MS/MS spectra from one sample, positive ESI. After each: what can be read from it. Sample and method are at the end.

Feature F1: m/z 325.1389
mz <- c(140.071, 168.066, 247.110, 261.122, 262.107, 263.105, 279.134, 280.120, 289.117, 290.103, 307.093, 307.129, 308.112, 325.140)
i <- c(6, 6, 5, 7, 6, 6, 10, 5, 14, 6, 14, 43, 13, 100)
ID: Ion formula C15H21N2O6+; adduct and structure open. Confidence 0.99. tR 1.7 min.
Peak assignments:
- m/z 140.071 C7H10NO2+
- m/z 168.066 C8H10NO3+
- m/z 262.107 C14H16NO4+ (CH5NO2 lost)
- m/z 279.134 C14H19N2O4+ (CH2O2 lost)
- m/z 290.103 C15H16NO5+ (H2O + NH3 lost)
- m/z 307.129 C15H19N2O5+ (H2O lost)
- m/z 325.140 precursor

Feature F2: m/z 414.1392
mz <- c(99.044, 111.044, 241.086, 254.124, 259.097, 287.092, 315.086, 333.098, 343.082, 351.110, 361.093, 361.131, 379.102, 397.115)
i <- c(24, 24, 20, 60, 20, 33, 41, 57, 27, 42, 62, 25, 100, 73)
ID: Likely formula C18H20O10 ([M+NH4]+, ion C18H24NO10+). Confidence 0.96. tR 1.7 min.
Peak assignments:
- m/z 99.044 C5H7O2+
- m/z 111.044 C6H7O2+
- m/z 241.086 C15H13O3+
- m/z 259.097 C15H15O4+
- m/z 287.092 C16H15O5+
- m/z 315.086 C17H15O6+ (CH9NO4 lost)
- m/z 343.082 C18H15O7+ (H9NO3 lost)
- m/z 361.093 C18H17O8+ (2 H2O + NH3 lost)
- m/z 379.102 C18H19O9+ (H2O + NH3 lost)

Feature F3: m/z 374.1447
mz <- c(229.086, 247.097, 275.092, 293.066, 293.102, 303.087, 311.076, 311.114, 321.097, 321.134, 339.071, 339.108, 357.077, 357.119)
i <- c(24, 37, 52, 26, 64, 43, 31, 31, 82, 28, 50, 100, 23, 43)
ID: Likely formula C16H20O9 ([M+NH4]+, ion C16H24NO9+). Confidence 0.99. tR 1.9 min.
Peak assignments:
- m/z 229.086 C14H13O3+
- m/z 247.097 C14H15O4+
- m/z 275.092 C15H15O5+ (CH9NO4 lost)
- m/z 293.066 C14H13O7+ (C2H11NO2 lost)
- m/z 293.102 C15H17O6+ (CH7NO3 lost)
- m/z 303.087 C16H15O6+ (H9NO3 lost)
- m/z 311.076 C14H15O8+ (C2H9NO lost)
- m/z 321.097 C16H17O7+ (2 H2O + NH3 lost)
- m/z 339.108 C16H19O8+ (H2O + NH3 lost)
- m/z 357.119 C16H21O9+ (NH3 lost)

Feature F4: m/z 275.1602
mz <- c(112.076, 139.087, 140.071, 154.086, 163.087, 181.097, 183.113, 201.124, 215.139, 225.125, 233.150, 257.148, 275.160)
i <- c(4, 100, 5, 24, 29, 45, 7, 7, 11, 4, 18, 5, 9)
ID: Ion formula C12H23N2O5+; adduct and structure open. Confidence 0.95. tR 1.9 min.
Peak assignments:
- m/z 139.087 C7H11N2O+
- m/z 140.071 C7H10NO2+
- m/z 154.086 C8H12NO2+
- m/z 163.087 C9H11N2O+
- m/z 181.097 C9H13N2O2+ (C3H10O3 lost)
- m/z 183.113 C9H15N2O2+ (C3H8O3 lost)
- m/z 201.124 C9H17N2O3+ (C3H6O2 lost)
- m/z 215.139 C10H19N2O3+ (C2H4O2 lost)
- m/z 233.150 C10H21N2O4+ (C2H2O lost)
- m/z 275.160 precursor

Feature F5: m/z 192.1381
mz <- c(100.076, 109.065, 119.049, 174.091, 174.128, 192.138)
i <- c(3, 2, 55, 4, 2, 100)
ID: Ion formula C12H18NO+; adduct and structure open. Class: Benzene and substituted derivatives. Confidence 1.00. tR 2.0 min.
Peak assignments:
- m/z 100.076 C5H10NO+ (C7H8 lost)
- m/z 119.049 C8H7O+ (C4H11N lost)
- m/z 192.138 precursor

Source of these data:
Source given for the study: environmental samples
MS platform: Q Exactive
Study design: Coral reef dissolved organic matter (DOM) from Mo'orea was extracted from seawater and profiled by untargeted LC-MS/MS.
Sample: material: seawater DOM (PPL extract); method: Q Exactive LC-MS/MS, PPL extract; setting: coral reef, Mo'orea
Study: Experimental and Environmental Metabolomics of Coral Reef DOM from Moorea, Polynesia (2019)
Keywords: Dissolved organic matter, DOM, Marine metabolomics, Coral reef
